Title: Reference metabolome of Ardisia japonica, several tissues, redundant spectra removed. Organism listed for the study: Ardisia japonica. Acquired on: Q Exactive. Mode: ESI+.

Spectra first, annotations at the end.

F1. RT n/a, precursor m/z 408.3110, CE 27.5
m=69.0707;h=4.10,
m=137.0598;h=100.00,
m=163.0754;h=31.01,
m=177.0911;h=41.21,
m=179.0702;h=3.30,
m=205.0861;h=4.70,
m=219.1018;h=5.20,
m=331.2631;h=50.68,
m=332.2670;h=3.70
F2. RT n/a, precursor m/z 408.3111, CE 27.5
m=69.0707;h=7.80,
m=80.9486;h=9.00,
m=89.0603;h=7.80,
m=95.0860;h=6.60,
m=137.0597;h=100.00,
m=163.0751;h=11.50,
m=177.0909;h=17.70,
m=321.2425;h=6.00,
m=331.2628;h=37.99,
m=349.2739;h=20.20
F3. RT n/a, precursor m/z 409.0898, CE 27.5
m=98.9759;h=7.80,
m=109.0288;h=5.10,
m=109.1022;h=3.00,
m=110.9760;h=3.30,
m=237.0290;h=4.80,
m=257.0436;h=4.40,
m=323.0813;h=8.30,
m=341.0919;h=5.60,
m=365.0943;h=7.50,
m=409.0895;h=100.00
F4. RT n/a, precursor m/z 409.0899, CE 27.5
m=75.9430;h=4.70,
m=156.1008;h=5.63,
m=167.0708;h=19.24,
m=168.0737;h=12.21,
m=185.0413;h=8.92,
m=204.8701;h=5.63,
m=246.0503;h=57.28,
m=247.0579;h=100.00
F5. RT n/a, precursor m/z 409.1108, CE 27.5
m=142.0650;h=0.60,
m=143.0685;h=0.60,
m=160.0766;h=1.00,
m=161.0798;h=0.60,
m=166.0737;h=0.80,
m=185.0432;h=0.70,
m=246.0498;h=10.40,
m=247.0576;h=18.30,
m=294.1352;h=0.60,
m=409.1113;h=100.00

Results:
F1 (408.3110): Likely formula C24H38O4 ([M+NH4]+, ion C24H42NO4+).
Peak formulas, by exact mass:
69.0707 C5H9+
137.0598 C8H9O2+
163.0754 C10H11O2+
177.0911 C11H13O2+
205.0861 C12H13O3+
219.1018 C13H15O3+ (loss of C11H27NO)
331.2631 C22H35O2+ (loss of C2H7NO2)
F2 (408.3111): Likely formula C24H38O4 ([M+NH4]+, ion C24H42NO4+).
Peak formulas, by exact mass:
69.0707 C5H9+
95.0860 C7H11+
137.0597 C8H9O2+
163.0751 C10H11O2+
177.0909 C11H13O2+
321.2425 C20H33O3+ (loss of C4H9NO)
331.2628 C22H35O2+ (loss of C2H7NO2)
349.2739 C22H37O3+ (loss of C2H5NO)
F3 (409.0898): Not annotated.
F4 (409.0899): No confident match or formula.
F5 (409.1108): Likely formula C17H22O10 ([M+Na]+, ion C17H22NaO10+).
Peak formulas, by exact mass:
246.0498 C11H11NaO5+•
247.0576 C11H12NaO5+ (loss of C6H10O5)
409.1113 C17H22NaO10+ precursor
Possible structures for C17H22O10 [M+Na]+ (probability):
Sinapic acid O-glucoside, COc1cc(C=CC(=O)O)cc(OC)c1OC1OC(CO)C(O)C(O)C1O 0.48
Sinapoylhexoside, COc1cc(C=CC(=O)OC2OC(CO)C(O)C(O)C2O)cc(OC)c1O 0.03
none of these 0.49
